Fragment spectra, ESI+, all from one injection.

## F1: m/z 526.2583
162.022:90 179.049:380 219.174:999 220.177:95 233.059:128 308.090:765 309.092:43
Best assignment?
C25H40N3O7S+; most likely C25H39N3O7S as [M+H]+. No structure assigned. Class: Carboxylic acids and derivatives. Confidence 0.95.
Peaks:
- m/z 162.022 C5H8NO3S+
- m/z 219.174 C15H23O+
- m/z 308.090 C10H18N3O6S+
Candidates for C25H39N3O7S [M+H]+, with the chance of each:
- CC(C)(C)c1cc(CSCC(NC(=O)CCC(N)C(=O)O)C(=O)NCC(=O)O)cc(C(C)(C)C)c1O: 0.30
- not listed: 0.70

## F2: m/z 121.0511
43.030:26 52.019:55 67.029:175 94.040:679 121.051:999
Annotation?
C5H4N4, seen as [M+H]+. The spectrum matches Purine, c1ncc2nc[nH]c2n1 (MSI level 2). Stereochemistry is not determined. Compound class: Organoheterocyclic compounds / Imidazopyrimidines. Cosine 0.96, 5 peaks.
Peaks:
- m/z 52.019 C3H2N+ (C2H3N3 lost)
- m/z 67.029 C3H3N2+ (C2H2N2 lost)
- m/z 94.040 C4H4N3+ (HCN lost)
- m/z 121.051 precursor

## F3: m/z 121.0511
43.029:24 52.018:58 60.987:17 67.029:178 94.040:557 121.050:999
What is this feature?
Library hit: Purine; C5H4N4; [M+H]+; c1ncc2nc[nH]c2n1. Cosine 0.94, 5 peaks.
Peaks:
- m/z 52.018 C3H2N+ (C2H3N3 lost)
- m/z 67.029 C3H3N2+ (C2H2N2 lost)
- m/z 94.040 C4H4N3+ (HCN lost)
- m/z 121.050 precursor

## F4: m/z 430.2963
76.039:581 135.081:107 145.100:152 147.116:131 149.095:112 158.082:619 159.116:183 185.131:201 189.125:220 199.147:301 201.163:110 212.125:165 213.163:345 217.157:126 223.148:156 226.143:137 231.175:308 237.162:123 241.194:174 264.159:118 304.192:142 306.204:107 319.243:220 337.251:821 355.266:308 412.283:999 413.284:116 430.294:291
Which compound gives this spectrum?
glycocholic acid, CC(CCC(=O)NCC(=O)O)C1CCC2C3C(O)CC4CC(O)CCC4(C)C3CC(O)C12C or a close isomer (C26H43NO6, [M+H-2H2O]+). Class: Steroids and steroid derivatives. Confidence 0.93.
Peaks:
- m/z 76.039 C2H6NO2+
- m/z 135.081 C9H11O+
- m/z 145.100 C11H13+
- m/z 147.116 C11H15+
- m/z 149.095 C10H13O+
- m/z 158.082 C7H12NO3+
- m/z 159.116 C12H15+
- m/z 199.147 C15H19+
- m/z 201.163 C15H21+
- m/z 213.163 C16H21+
- m/z 223.148 C17H19+
- m/z 226.143 C12H20NO3+
- m/z 241.194 C18H25+
- m/z 264.159 C15H22NO3+
- m/z 337.251 C24H33O+ (C2H7NO3 lost)
- m/z 412.283 C26H38NO3+ (H2O lost)
- m/z 430.294 precursor
Candidates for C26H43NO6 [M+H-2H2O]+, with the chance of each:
- glycocholic acid, CC(CCC(=O)NCC(=O)O)C1CCC2C3C(O)CC4CC(O)CCC4(C)C3CC(O)C12C: 0.48
- CC(CCC(=O)NCC(=O)O)C1CCC2C3(O)CCC4CC(O)CCC4(C)C3CC(O)C12C: 0.06
- not listed: 0.46

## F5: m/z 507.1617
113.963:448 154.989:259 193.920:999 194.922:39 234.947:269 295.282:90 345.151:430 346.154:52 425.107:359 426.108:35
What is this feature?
No confident match or formula.

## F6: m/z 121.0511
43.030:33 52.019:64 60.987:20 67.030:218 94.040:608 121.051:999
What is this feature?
[M+H]+, C5H4N4, c1ncc2nc[nH]c2n1, Purine [level 2]. Compound class: Organoheterocyclic compounds > Imidazopyrimidines. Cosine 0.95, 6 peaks.
Peaks:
- m/z 52.019 C3H2N+ (C2H3N3 lost)
- m/z 67.030 C3H3N2+ (C2H2N2 lost)
- m/z 94.040 C4H4N3+ (HCN lost)
- m/z 121.051 precursor

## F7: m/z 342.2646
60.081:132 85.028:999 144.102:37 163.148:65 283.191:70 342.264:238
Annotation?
CAR 12:1, C19H35NO4, [M+H]+; acylcarnitine by its class-specific fragments. Double-bond position and branching are not determined.
Peaks:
- m/z 60.081 C3H10N+
- m/z 85.028 C4H5O2+
- m/z 163.148 C12H19+
- m/z 283.191 C16H27O4+ (C3H9N lost)
- m/z 342.264 precursor

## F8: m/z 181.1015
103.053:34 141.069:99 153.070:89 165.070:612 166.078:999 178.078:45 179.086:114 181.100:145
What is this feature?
Composition C14H13+; not identified further. Confidence 1.00.
Peaks:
- m/z 141.069 C11H9+ (C3H4 lost)
- m/z 153.070 C12H9+ (C2H4 lost)
- m/z 165.070 C13H9+ (CH4 lost)
- m/z 166.078 C13H10+•
- m/z 181.100 precursor

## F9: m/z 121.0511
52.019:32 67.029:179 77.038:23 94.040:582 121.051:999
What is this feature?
[M+H]+ of Purine (C5H4N4); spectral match. c1ncnc2[nH]cnc12 Isomers are not excluded. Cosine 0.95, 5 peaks.
Peaks:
- m/z 52.019 C3H2N+ (C2H3N3 lost)
- m/z 67.029 C3H3N2+ (C2H2N2 lost)
- m/z 94.040 C4H4N3+ (HCN lost)
- m/z 121.051 precursor

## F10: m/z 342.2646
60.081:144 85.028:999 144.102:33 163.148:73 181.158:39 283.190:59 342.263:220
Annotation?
[M+H]+ of CAR 12:1, C19H35NO4 (rule-based lipid annotation).
Peaks:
- m/z 60.081 C3H10N+
- m/z 85.028 C4H5O2+
- m/z 163.148 C12H19+
- m/z 283.190 C16H27O4+ (C3H9N lost)
- m/z 342.263 precursor

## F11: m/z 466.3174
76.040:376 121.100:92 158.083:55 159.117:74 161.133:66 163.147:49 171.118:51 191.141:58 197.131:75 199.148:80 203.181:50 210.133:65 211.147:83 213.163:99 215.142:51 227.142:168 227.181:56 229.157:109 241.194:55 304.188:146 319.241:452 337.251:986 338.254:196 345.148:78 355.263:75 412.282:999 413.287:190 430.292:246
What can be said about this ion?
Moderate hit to glycocholic acid, CC(CCC(=O)NCC(=O)O)C1CCC2C3C(O)CC4CC(O)CCC4(C)C3CC(O)C12C; C26H43NO6 as [M+H]+. The formula is firmer than the structure. The spectrum does not separate it from glycohyocholic acid (CC(CCC(=O)NCC(=O)O)C1CCC2C3C(O)C(O)C4CC(O)CCC4(C)C3CCC12C). Belongs to Lipids and lipid-like molecules > Steroids and steroid derivatives. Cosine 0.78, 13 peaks.
Peaks:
- m/z 76.040 C2H6NO2+
- m/z 159.117 C12H15+
- m/z 199.148 C15H19+
- m/z 213.163 C16H21+
- m/z 319.241 C24H31+
- m/z 337.251 C24H33O+
- m/z 412.282 C23H40O6+•

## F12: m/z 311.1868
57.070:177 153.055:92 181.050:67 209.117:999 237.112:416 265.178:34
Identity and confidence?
Putatively pranolium (C18H26NO2, [M+Na]+): CC(C)[N+](C)(C)CC(O)COc1cccc2ccccc12 No standard was run, so an isomer is possible.
Peaks:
- m/z 57.070 C4H9+
- m/z 209.117 C13H16NNa+•
- m/z 237.112 C14H16NNaO+•

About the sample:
Source: Homo sapiens
Mass spectrometer: 6545 Q-TOF LC/MS
Study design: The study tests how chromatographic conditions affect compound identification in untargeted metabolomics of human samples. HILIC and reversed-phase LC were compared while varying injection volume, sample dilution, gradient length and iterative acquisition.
Sample metadata: dose: 20 uL injection
Data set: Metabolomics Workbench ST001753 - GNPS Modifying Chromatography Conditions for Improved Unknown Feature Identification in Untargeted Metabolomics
Keywords: GNPS
